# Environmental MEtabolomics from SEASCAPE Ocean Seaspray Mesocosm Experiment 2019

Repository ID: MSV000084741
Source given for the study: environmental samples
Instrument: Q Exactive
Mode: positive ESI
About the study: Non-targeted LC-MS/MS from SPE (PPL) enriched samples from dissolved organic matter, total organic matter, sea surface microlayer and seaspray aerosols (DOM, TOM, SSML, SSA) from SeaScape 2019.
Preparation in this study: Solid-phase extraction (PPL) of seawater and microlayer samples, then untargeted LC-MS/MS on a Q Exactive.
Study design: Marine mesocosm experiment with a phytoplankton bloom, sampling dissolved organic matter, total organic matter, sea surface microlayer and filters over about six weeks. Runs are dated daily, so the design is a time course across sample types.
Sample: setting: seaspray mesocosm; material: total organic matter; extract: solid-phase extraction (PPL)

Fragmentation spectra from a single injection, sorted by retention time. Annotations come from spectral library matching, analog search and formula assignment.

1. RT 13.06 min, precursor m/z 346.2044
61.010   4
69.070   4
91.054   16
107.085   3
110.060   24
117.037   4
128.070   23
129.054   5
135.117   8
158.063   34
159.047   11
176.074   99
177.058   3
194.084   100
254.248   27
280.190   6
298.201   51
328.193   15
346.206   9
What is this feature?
Ion formula probably C17H32NO4S+. Estimated probability 0.87.
Assigned peaks: 91.054 C7H7+; 110.060 C6H8NO+; 117.037 C5H9OS+; 128.070 C6H10NO2+; 129.054 C6H9O3+; 135.117 C10H15+; 158.063 C7H12NOS+; 159.047 C7H11O2S+; 176.074 C7H14NO2S+; 194.084 C7H16NO3S+; 254.248 C16H32NO+ (CO3S lost); 280.190 C16H26NO3+ (CH6OS lost); 298.201 C16H28NO4+ (CH4S lost); 328.193 C17H30NO3S+ (H2O lost); 346.206 precursor

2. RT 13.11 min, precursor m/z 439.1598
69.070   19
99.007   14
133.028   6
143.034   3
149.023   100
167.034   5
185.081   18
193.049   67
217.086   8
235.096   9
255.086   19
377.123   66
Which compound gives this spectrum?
Ion C21H27O10+, likely [M+H]+ of C21H26O10; structure open. Estimated probability 0.95.
Assigned peaks: 69.070 C5H9+; 99.007 C4H3O3+; 133.028 C8H5O2+; 149.023 C8H5O3+; 167.034 C8H7O4+; 185.081 C9H13O4+; 193.049 C10H9O4+; 217.086 C13H13O3+; 235.096 C13H15O4+; 255.086 C12H15O6+; 377.123 C19H21O8+ (C2H6O2 lost)

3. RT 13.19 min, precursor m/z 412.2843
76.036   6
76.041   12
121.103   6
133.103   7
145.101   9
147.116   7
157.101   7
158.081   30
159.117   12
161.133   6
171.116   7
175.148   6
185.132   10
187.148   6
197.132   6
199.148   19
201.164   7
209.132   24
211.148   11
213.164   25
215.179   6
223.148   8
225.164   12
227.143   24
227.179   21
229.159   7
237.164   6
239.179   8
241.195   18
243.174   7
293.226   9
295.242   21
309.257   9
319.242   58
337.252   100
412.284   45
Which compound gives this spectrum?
Ion formula C26H38NO3+; adduct and structure open. Likely class: Steroids and steroid derivatives. Estimated probability 0.99.
Assigned peaks: 145.101 C11H13+; 147.116 C11H15+; 157.101 C12H13+; 158.081 C7H12NO3+; 159.117 C12H15+; 161.133 C12H17+; 171.116 C13H15+; 175.148 C13H19+; 185.132 C14H17+; 187.148 C14H19+; 197.132 C15H17+; 199.148 C15H19+; 201.164 C15H21+; 209.132 C16H17+; 211.148 C16H19+; 213.164 C16H21+; 215.179 C16H23+; 223.148 C17H19+; 225.164 C17H21+; 227.143 C16H19O+; 227.179 C17H23+; 229.159 C16H21O+; 237.164 C18H21+; 239.179 C18H23+; 241.195 C18H25+; 243.174 C17H23O+; 293.226 C22H29+; 295.242 C22H31+; 309.257 C23H33+; 319.242 C24H31+ (C2H7NO3 lost); 337.252 C24H33O+ (C2H5NO2 lost); 412.284 precursor

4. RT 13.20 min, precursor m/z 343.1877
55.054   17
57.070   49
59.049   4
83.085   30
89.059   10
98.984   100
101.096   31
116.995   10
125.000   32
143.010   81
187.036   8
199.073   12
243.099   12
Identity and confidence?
Ion C14H32O7P+, likely [M+H]+ of C14H31O7P; structure open. Likely class: Organic phosphoric acids and derivatives. Estimated probability 0.97.
Assigned peaks: 55.054 C4H7+; 57.070 C4H9+; 83.085 C6H11+; 89.059 C4H9O2+; 98.984 H4O4P+; 101.096 C6H13O+; 125.000 C2H6O4P+; 143.010 C2H8O5P+; 187.036 C4H12O6P+; 199.073 C6H16O5P+; 243.099 C8H20O6P+
Possible structures for C14H31O7P [M+H]+ (probability): bis(2-butoxyethyl) 2-hydroxyethyl phosphate, CCCCOCCOP(=O)(OCCO)OCCOCCCC: 30%; CCCCOCCOCCOP(=O)(O)OCCOCCCC (in silico): 11%; not listed: 59%

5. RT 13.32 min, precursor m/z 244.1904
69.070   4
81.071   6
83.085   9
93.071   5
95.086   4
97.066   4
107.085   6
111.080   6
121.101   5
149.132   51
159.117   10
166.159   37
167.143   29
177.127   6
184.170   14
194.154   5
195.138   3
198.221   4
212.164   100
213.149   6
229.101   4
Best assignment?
Ion C13H26NO3+, likely [M+H]+ of C13H25NO3; structure open. Likely class: Fatty Acyls. Estimated probability 0.99.
Assigned peaks: 81.071 C6H9+; 83.085 C6H11+; 93.071 C7H9+; 95.086 C7H11+; 107.085 C8H11+; 111.080 C7H11O+; 121.101 C9H13+; 149.132 C11H17+ (C2H9NO3 lost); 159.117 C12H15+ (CH11NO3 lost); 166.159 C11H20N+ (C2H6O3 lost); 167.143 C11H19O+ (C2H7NO2 lost); 177.127 C12H17O+ (CH9NO2 lost); 184.170 C11H22NO+ (C2H4O2 lost); 194.154 C12H20NO+ (CH6O2 lost); 212.164 C12H22NO2+ (CH4O lost); 213.149 C12H21O3+ (CH5N lost)

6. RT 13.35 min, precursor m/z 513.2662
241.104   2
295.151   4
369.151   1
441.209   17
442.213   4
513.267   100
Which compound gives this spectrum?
Ion C24H42NaO10+, likely [M+Na]+ of C24H42O10; structure open. Estimated probability 0.98.
Assigned peaks: 241.104 C10H18NaO5+; 295.151 C14H24NaO5+; 369.151 C16H26NaO8+; 441.209 C20H34NaO9+ (C4H8O lost); 513.267 precursor
Possible structures for C24H42O10 [M+Na]+ (probability): O=C(CCCCC(=O)OCCCCOC(=O)CCCCC(=O)OCCCCO)OCCCCO: 14%; not listed: 86%

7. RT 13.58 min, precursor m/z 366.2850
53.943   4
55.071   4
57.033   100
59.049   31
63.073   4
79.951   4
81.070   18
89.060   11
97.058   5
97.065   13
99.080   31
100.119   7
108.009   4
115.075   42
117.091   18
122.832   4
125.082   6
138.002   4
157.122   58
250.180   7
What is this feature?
Ion C18H40NO6+, likely [M+NH4]+ of C18H36O6; structure open. Estimated probability 0.96.
Assigned peaks: 57.033 C3H5O+; 59.049 C3H7O+; 81.070 C6H9+; 89.060 C4H9O2+; 97.065 C6H9O+; 99.080 C6H11O+; 115.075 C6H11O2+; 117.091 C6H13O2+; 157.122 C9H17O2+; 250.180 C15H24NO2+
Possible structures for C18H36O6 [M+NH4]+ (probability): C=CCOCC(C)OCC(C)OCC(C)OCC(C)OCC(C)O: 38%; C=CCOC(C)COC(C)COC(C)COC(C)COC(C)CO: 17%; CC1COC(C)COC(C)COC(C)COC(C)COC(C)CO1: 16%; not listed: 29%

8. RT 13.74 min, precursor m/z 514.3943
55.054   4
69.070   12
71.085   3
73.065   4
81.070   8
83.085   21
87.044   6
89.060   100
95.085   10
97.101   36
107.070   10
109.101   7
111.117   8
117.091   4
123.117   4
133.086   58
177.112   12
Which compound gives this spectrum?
Ion C25H56NO9+, likely [M+NH4]+ of C25H52O9; structure open. Estimated probability 0.99.
Assigned peaks: 55.054 C4H7+; 69.070 C5H9+; 81.070 C6H9+; 83.085 C6H11+; 87.044 C4H7O2+; 89.060 C4H9O2+; 95.085 C7H11+; 97.101 C7H13+; 107.070 C4H11O3+; 109.101 C8H13+; 111.117 C8H15+; 117.091 C6H13O2+; 133.086 C6H13O3+; 177.112 C8H17O4+
Possible structures for C25H52O9 [M+NH4]+ (probability): CCCCCCCCCC(O)COCCOCCOCCOCCOCCOCCOCCO: 19%; OCCCCCCCCCCCOCCOCCOCCOCCOCCOCCOCCO (in silico): 15%; not listed: 66%

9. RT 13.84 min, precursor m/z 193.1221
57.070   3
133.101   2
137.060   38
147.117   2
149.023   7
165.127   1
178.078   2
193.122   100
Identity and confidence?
Ion formula C12H17O2+; adduct and structure open. Estimated probability 1.00.
Assigned peaks: 57.070 C4H9+; 133.101 C10H13+ (C2H4O2 lost); 137.060 C8H9O2+ (C4H8 lost); 147.117 C11H15+ (CH2O2 lost); 193.122 precursor

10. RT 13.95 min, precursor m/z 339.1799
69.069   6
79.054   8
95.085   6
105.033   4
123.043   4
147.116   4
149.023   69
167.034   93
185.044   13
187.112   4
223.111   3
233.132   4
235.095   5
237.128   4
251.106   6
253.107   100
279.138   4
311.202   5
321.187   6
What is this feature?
Ion C18H27O6+, likely [M+H]+ of C18H26O6; structure open. Likely class: Benzene and substituted derivatives. Estimated probability 0.99.
Assigned peaks: 69.069 C5H9+; 79.054 C6H7+; 95.085 C7H11+; 105.033 C7H5O+; 123.043 C7H7O2+; 149.023 C8H5O3+; 167.034 C8H7O4+; 185.044 C8H9O5+; 235.095 C13H15O4+; 237.128 C17H17O+; 251.106 C17H15O2+ (CH12O4 lost); 253.107 C13H17O5+ (C5H10O lost)
Possible structures for C18H26O6 [M+H]+ (probability): bis(3-hydroxy-2,2-dimethylpropyl) benzene-1,4-dicarboxylate, CC(C)(CO)COC(=O)c1ccc(C(=O)OCC(C)(C)CO)cc1: 29%; bis(5-hydroxypentyl) benzene-1,4-dicarboxylate, O=C(OCCCCCO)c1ccc(C(=O)OCCCCCO)cc1: 19%; not listed: 52%

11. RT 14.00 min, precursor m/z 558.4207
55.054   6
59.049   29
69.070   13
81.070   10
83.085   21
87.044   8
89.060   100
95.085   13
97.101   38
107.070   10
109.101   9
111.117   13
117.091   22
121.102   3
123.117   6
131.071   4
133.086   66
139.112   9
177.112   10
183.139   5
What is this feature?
Ion C27H60NO10+, likely [M+NH4]+ of C27H56O10; structure open. Likely class: Organooxygen compounds. Estimated probability 0.96.
Assigned peaks: 55.054 C4H7+; 59.049 C3H7O+; 69.070 C5H9+; 81.070 C6H9+; 83.085 C6H11+; 87.044 C4H7O2+; 89.060 C4H9O2+; 95.085 C7H11+; 97.101 C7H13+; 107.070 C4H11O3+; 109.101 C8H13+; 111.117 C8H15+; 117.091 C6H13O2+; 123.117 C9H15+; 133.086 C6H13O3+; 139.112 C9H15O+; 177.112 C8H17O4+
Possible structures for C27H56O10 [M+NH4]+ (probability): OCCCCCCCCCCCOCCOCCOCCOCCOCCOCCOCCOCCO (in silico): 9%; CCCCCCCCCC(O)COCCOCCOCCOCCOCCOCCOCCOCCO: 6%; not listed: 85%

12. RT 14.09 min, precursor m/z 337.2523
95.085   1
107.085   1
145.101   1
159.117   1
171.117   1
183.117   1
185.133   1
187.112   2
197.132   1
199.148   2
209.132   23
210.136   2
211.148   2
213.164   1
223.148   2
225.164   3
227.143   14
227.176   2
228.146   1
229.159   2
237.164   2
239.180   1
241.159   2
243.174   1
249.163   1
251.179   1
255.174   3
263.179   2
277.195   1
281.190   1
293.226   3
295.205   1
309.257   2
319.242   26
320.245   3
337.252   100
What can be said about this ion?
Ion formula probably C24H33O+. Estimated probability 0.84.
Assigned peaks: 95.085 C7H11+; 107.085 C8H11+; 145.101 C11H13+; 159.117 C12H15+; 171.117 C13H15+; 183.117 C14H15+; 185.133 C14H17+; 187.112 C13H15O+; 197.132 C15H17+; 199.148 C15H19+; 209.132 C16H17+; 211.148 C16H19+; 213.164 C16H21+; 223.148 C17H19+; 225.164 C17H21+; 227.143 C16H19O+; 229.159 C16H21O+; 237.164 C18H21+; 239.180 C18H23+ (C6H10O lost); 241.159 C17H21O+ (C7H12 lost); 243.174 C17H23O+ (C7H10 lost); 249.163 C19H21+ (C5H12O lost); 251.179 C19H23+ (C5H10O lost); 255.174 C18H23O+ (C6H10 lost); 263.179 C20H23+ (C4H10O lost); 277.195 C21H25+ (C3H8O lost); 281.190 C20H25O+ (C4H8 lost); 293.226 C22H29+ (C2H4O lost); 295.205 C21H27O+ (C3H6 lost); 309.257 C23H33+ (CO lost); 319.242 C24H31+ (H2O lost); 337.252 precursor

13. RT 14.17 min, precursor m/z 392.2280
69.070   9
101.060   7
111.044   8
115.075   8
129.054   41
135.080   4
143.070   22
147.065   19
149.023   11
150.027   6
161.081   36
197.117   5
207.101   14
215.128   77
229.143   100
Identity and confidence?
Ion C18H34NO8+, likely [M+NH4]+ of C18H30O8; structure open. Likely class: Carboxylic acids and derivatives. Estimated probability 0.99.
Assigned peaks: 69.070 C5H9+; 101.060 C5H9O2+; 111.044 C6H7O2+; 115.075 C6H11O2+; 129.054 C6H9O3+; 143.070 C7H11O3+; 147.065 C6H11O4+; 149.023 C8H5O3+; 161.081 C7H13O4+; 197.117 C11H17O3+; 207.101 C12H15O3+; 215.128 C11H19O4+; 229.143 C12H21O4+
Possible structures for C18H30O8 [M+NH4]+ (probability): CC(C)(COC(=O)CCCCCC(=O)O)COC(=O)CCCCC(=O)O (in silico): 15%; not listed: 85%

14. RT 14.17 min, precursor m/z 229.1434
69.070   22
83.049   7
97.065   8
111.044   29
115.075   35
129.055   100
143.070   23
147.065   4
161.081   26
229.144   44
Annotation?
Ion formula C12H21O4+; adduct and structure open. Estimated probability 0.99.
Assigned peaks: 69.070 C5H9+; 83.049 C5H7O+; 97.065 C6H9O+; 111.044 C6H7O2+; 115.075 C6H11O2+; 129.055 C6H9O3+; 143.070 C7H11O3+ (C5H10O lost); 147.065 C6H11O4+ (C6H10 lost); 161.081 C7H13O4+ (C5H8 lost); 229.144 precursor

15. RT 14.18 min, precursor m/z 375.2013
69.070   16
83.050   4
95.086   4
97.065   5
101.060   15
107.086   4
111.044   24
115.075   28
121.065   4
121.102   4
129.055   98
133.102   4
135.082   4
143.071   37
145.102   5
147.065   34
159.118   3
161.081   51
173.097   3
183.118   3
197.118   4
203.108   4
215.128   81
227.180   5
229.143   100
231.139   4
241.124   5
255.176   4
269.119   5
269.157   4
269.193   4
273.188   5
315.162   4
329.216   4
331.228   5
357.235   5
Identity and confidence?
Ion C18H31O8+, likely [M+H]+ of C18H30O8; structure open. Likely class: Carboxylic acids and derivatives. Estimated probability 0.98.
Assigned peaks: 69.070 C5H9+; 83.050 C5H7O+; 97.065 C6H9O+; 101.060 C5H9O2+; 111.044 C6H7O2+; 115.075 C6H11O2+; 121.065 C8H9O+; 121.102 C9H13+; 129.055 C6H9O3+; 133.102 C10H13+; 143.071 C7H11O3+; 145.102 C11H13+; 147.065 C6H11O4+; 161.081 C7H13O4+; 215.128 C11H19O4+; 229.143 C12H21O4+

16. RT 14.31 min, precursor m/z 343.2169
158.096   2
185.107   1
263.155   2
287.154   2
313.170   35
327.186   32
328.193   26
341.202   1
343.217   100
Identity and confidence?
Ion formula C24H27N2+; adduct and structure open. Estimated probability 1.00.
Assigned peaks: 158.096 C11H12N+; 263.155 C18H19N2+ (C6H8 lost); 287.154 C20H19N2+ (C4H8 lost); 313.170 C22H21N2+ (C2H6 lost); 327.186 C23H23N2+ (CH4 lost); 328.193 C23H24N2+•; 343.217 precursor

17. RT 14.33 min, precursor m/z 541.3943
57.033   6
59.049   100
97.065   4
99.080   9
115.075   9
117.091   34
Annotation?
Neutral formula C27H56O10 ([M+H]+); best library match PPG (9), SMILES CC(O)COC(C)COC(C)COC(C)COC(C)COC(C)COC(C)COC(C)COC(C)CO. Belongs to Organooxygen compounds.
Assigned peaks: 57.033 C3H5O+; 59.049 C3H7O+; 99.080 C6H11O+; 115.075 C6H11O2+; 117.091 C6H13O2+

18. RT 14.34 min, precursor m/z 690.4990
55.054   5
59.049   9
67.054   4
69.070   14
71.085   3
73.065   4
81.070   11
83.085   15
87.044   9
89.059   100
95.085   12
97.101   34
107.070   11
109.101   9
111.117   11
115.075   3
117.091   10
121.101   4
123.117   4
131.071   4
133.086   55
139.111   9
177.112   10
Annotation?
Ion C33H72NO13+, likely [M+NH4]+ of C33H68O13; structure open. Likely class: Organooxygen compounds. Estimated probability 0.95.
Assigned peaks: 55.054 C4H7+; 59.049 C3H7O+; 69.070 C5H9+; 81.070 C6H9+; 83.085 C6H11+; 87.044 C4H7O2+; 89.059 C4H9O2+; 95.085 C7H11+; 97.101 C7H13+; 107.070 C4H11O3+; 109.101 C8H13+; 111.117 C8H15+; 117.091 C6H13O2+; 133.086 C6H13O3+; 139.111 C9H15O+; 177.112 C8H17O4+
Possible structures for C33H68O13 [M+NH4]+ (probability): OCCCCCCCCCCCOCCOCCOCCOCCOCCOCCOCCOCCOCCOCCOCCO (in silico): 11%; not listed: 89%
